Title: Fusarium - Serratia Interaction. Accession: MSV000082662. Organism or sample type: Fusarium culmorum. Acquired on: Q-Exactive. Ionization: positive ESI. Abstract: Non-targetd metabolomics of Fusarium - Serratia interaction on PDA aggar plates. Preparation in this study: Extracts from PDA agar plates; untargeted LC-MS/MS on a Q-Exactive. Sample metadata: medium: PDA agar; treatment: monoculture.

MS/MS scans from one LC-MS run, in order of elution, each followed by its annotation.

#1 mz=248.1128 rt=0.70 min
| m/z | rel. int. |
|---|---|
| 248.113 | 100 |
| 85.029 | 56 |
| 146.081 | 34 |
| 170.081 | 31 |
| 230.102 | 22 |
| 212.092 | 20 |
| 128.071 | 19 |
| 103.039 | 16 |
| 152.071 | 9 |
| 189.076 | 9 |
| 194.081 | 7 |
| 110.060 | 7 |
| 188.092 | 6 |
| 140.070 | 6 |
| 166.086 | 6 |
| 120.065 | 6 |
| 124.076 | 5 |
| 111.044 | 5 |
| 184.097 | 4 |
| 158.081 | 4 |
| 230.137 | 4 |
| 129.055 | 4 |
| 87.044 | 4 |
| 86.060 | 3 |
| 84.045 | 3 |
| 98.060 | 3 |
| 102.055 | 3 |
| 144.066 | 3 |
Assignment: acylcarnitine; CAR 3:1;O2; C10H17NO6; [M+H]+.
Peaks:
84.045 C4H6NO+
85.029 C4H5O2+
86.060 C4H8NO+
87.044 C4H7O2+
98.060 C5H8NO+
102.055 C4H8NO2+
103.039 C4H7O3+
110.060 C6H8NO+
111.044 C6H7O2+
120.065 C4H10NO3+
124.076 C7H10NO+
128.071 C6H10NO2+
129.055 C6H9O3+
140.070 C7H10NO2+
144.066 C6H10NO3+
146.081 C6H12NO3+
152.071 C8H10NO2+
158.081 C7H12NO3+
166.086 C9H12NO2+
170.081 C8H12NO3+
184.097 C9H14NO3+
188.092 C8H14NO4+
189.076 C8H13O5+
194.081 C10H12NO3+
212.092 C10H14NO4+
230.102 C10H16NO5+
248.113 C10H18NO6+ precursor

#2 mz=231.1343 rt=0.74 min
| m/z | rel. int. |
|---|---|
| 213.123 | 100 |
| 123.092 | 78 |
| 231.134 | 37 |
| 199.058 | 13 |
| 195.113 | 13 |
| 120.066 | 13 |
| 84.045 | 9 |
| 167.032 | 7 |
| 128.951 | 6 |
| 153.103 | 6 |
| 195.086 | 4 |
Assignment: C10H19N2O4+; most likely C10H18N2O4 as [M+H]+. No structure assigned.
Peaks:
84.045 C4H6NO+
120.066 C4H10NO3+
123.092 C7H11N2+
153.103 C8H13N2O+
195.113 C10H15N2O2+
213.123 C10H17N2O3+
231.134 C10H19N2O4+ precursor

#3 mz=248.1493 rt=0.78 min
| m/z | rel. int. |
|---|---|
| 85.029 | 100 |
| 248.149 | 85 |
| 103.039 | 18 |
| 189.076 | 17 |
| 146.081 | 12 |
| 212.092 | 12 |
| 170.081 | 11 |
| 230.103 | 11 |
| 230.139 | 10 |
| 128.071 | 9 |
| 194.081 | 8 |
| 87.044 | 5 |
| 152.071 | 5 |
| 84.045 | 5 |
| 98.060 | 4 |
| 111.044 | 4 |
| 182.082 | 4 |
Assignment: acylcarnitine; CAR 4:0;O; C11H21NO5; [M+H]+.
Peaks:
84.045 C4H6NO+
85.029 C4H5O2+
87.044 C4H7O2+
98.060 C5H8NO+
103.039 C4H7O3+
111.044 C6H7O2+
128.071 C6H10NO2+
146.081 C6H12NO3+
152.071 C8H10NO2+
170.081 C8H12NO3+
182.082 C9H12NO3+
189.076 C8H13O5+
230.139 C11H20NO4+
248.149 C11H22NO5+ precursor
